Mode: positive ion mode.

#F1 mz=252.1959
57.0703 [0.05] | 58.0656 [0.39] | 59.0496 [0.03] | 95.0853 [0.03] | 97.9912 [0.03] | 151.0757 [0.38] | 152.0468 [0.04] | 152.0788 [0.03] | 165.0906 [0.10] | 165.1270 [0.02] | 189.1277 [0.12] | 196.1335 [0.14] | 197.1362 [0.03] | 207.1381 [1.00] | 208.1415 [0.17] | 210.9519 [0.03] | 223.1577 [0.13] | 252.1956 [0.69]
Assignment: The ion is C15H26NO2+. RT 157 s.
Peak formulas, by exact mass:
252.1956 precursor
223.1577 C13H21NO2+•
207.1381 C13H19O2+ loss of C2H7N
196.1335 C11H18NO2+ loss of C4H8
189.1277 C13H17O+ loss of C2H9NO
165.0906 C10H13O2+ loss of C5H13N
151.0757 C9H11O2+ loss of C6H15N
58.0656 C3H8N+ loss of C12H18O2
57.0703 C4H9+ loss of C11H17NO2

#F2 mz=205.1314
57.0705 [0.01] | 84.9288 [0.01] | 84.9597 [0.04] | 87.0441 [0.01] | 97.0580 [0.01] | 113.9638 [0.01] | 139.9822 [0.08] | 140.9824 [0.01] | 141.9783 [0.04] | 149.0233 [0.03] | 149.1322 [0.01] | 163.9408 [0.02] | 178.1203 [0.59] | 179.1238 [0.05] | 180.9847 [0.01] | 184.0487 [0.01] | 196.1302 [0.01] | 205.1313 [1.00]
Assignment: The ion is C10H18N2NaO+. RT 174 s.
Peak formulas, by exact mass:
205.1313 precursor
178.1203 C9H17NNaO+ loss of HCN

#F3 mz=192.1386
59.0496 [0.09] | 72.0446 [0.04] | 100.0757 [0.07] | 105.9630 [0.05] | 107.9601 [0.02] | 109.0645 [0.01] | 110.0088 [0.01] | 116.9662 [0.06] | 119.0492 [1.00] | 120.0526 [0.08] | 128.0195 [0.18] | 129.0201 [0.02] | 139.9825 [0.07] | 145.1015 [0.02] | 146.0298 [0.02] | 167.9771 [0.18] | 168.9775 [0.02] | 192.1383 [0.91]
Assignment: The ion is C12H18NO+. Class: Benzene and substituted derivatives. RT 232 s.
Peak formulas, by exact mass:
192.1383 precursor
119.0492 C8H7O+ loss of C4H11N
100.0757 C5H10NO+ loss of C7H8
72.0446 C3H6NO+ loss of C9H12
59.0496 C3H7O+ loss of C9H11N

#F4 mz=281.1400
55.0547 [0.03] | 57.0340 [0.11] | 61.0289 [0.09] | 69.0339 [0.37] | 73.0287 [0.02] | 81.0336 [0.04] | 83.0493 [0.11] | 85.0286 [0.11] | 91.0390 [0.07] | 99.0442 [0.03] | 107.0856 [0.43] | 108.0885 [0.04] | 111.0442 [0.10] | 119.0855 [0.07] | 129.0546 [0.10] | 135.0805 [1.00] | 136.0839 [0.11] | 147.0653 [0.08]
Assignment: The ion is C15H21O5+. RT 290 s.
Peak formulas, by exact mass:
147.0653 C6H11O4+ loss of C9H10O
135.0805 C9H11O+ loss of C6H10O4
129.0546 C6H9O3+ loss of C9H12O2
119.0855 C9H11+ loss of C6H10O5
111.0442 C6H7O2+ loss of C9H14O3
107.0856 C8H11+ loss of C7H10O5
91.0390 C3H7O3+ loss of C12H14O2
85.0286 C4H5O2+ loss of C11H16O3
83.0493 C5H7O+ loss of C10H14O4
81.0336 C5H5O+
69.0339 C4H5O+
61.0289 C2H5O2+
57.0340 C3H5O+
Ranked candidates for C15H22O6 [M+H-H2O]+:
Cc1ccc(C2OC(CO)C(O)C(C(O)CO)O2)cc1C (0.18)
Cc1ccc(C2OCC(O)C(C(O)C(O)CO)O2)cc1C (0.08)
none of these (0.74)

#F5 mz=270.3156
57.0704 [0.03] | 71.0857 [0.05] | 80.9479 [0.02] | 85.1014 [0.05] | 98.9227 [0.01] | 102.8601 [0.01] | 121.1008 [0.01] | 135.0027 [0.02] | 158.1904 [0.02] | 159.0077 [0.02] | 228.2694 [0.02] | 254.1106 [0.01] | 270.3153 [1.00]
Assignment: The ion is C18H40N+. Class: Organonitrogen compounds. RT 303 s.
Peak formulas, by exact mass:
270.3153 precursor
228.2694 C15H34N+ loss of C3H6
158.1904 C10H24N+ loss of C8H16
85.1014 C6H13+ loss of C12H27N
71.0857 C5H11+ loss of C13H29N
57.0704 C4H9+

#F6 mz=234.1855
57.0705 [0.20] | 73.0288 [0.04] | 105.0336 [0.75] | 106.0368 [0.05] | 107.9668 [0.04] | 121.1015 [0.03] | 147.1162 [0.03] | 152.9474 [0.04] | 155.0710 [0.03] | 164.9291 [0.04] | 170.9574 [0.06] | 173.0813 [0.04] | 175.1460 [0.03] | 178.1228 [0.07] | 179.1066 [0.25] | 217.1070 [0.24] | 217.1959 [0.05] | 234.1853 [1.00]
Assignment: The ion is C15H24NO+. Class: Benzene and substituted derivatives. RT 305 s.
Peak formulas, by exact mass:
234.1853 precursor
178.1228 C11H16NO+ loss of C4H8
147.1162 C11H15+ loss of C4H9NO
121.1015 C9H13+ loss of C6H11NO
105.0336 C7H5O+ loss of C8H19N
57.0705 C4H9+ loss of C11H15NO

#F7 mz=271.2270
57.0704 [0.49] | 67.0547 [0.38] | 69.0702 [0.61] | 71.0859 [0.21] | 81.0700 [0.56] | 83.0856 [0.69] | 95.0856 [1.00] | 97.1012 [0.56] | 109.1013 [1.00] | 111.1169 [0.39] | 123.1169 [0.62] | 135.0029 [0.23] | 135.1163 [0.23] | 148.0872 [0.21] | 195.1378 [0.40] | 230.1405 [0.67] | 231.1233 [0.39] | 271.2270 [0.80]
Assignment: Tentative composition C16H31O3+. RT 311 s.
Peak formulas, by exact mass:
271.2270 precursor
135.1163 C10H15+ loss of C6H16O3
123.1169 C9H15+ loss of C7H16O3
111.1169 C8H15+ loss of C8H16O3
109.1013 C8H13+ loss of C8H18O3
97.1012 C7H13+ loss of C9H18O3
95.0856 C7H11+ loss of C9H20O3
83.0856 C6H11+ loss of C10H20O3
81.0700 C6H9+ loss of C10H22O3
71.0859 C5H11+
69.0702 C5H9+
67.0547 C5H7+
57.0704 C4H9+

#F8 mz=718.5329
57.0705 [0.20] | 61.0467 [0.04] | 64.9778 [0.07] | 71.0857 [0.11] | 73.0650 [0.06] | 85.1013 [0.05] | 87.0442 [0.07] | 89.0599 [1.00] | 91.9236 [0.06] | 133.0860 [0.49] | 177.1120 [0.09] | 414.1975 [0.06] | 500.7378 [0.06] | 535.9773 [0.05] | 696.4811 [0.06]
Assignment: C35H76NO13+; most likely C35H72O13 as [M+NH4]+. No structure assigned. Class: Organooxygen compounds. RT 319 s.
Peak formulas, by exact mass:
177.1120 C8H17O4+
133.0860 C6H13O3+
89.0599 C4H9O2+
87.0442 C4H7O2+
85.1013 C6H13+
73.0650 C4H9O+
71.0857 C5H11+
57.0705 C4H9+
Ranked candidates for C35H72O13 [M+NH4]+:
CCCCCCCCCCCOCCOCCOCCOCCOCCOCCOCCOCCOCCOCCOCCOCCO (0.48)
none of these (0.52)

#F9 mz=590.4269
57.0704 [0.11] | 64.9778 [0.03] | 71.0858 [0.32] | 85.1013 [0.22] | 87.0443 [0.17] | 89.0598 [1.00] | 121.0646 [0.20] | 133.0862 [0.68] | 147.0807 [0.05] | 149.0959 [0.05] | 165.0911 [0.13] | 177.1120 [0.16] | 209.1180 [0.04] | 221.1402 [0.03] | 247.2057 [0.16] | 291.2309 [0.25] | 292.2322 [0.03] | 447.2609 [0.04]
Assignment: C31H60NO9+; most likely C31H56O9 as [M+NH4]+. No structure assigned. Class: Phenol ethers. RT 324 s.
Peak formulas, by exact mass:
447.2609 C22H39O9+ loss of C9H21N
291.2309 C19H31O2+
247.2057 C17H27O+
165.0911 C10H13O2+
149.0959 C10H13O+
147.0807 C10H11O+
121.0646 C8H9O+
87.0443 C4H7O2+
85.1013 C6H13+
71.0858 C5H11+
57.0704 C4H9+
Ranked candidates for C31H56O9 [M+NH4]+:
CCCCCCCCCc1ccc(OCCOCCOCCOCCOCCOCCOCCOCCO)cc1 (0.42)
CCCCCCC(C)(C)c1ccc(OCCOCCOCCOCCOCCOCCOCCOCCO)cc1 (0.07)
CCC(C)CCC(CC)c1ccc(OCCOCCOCCOCCOCCOCCOCCOCCO)cc1 (0.03)
none of these (0.48)

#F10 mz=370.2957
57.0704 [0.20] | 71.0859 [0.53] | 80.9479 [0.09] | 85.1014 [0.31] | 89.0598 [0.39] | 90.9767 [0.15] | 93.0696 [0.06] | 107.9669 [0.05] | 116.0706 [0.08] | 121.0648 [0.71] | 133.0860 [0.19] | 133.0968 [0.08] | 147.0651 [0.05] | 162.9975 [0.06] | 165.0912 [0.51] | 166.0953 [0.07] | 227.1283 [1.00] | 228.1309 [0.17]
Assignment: The ion is C21H40NO4+. Class: Phenol ethers. RT 326 s.
Peak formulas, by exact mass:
227.1283 C12H19O4+ loss of C9H21N
165.0912 C10H13O2+
147.0651 C6H11O4+
121.0648 C8H9O+
93.0696 C7H9+
85.1014 C6H13+
71.0859 C5H11+
57.0704 C4H9+

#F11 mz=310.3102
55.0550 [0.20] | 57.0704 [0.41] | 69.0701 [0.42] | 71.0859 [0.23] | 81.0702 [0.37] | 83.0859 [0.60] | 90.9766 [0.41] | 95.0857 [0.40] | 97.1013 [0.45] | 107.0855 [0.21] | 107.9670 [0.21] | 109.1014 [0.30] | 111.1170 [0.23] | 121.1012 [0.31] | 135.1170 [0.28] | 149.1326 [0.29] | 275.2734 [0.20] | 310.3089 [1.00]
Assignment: The ion is C20H40NO+. Possibly formed in the source. RT 326 s.
Peak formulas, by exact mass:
310.3089 precursor
275.2734 C20H35+ loss of H2O + NH3
149.1326 C11H17+ loss of C9H23NO
135.1170 C10H15+ loss of C10H25NO
121.1012 C9H13+ loss of C11H27NO
111.1170 C8H15+ loss of C12H25NO
109.1014 C8H13+
107.0855 C8H11+
97.1013 C7H13+
95.0857 C7H11+
83.0859 C6H11+
81.0702 C6H9+
71.0859 C5H11+
69.0701 C5H9+
57.0704 C4H9+
55.0550 C4H7+

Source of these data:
Acquired on: Q Exactive
Preparation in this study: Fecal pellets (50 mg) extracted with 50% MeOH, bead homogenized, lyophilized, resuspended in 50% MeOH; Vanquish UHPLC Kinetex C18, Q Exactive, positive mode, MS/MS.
Run type: medium control
Material: water
Title: ONR RatStudy
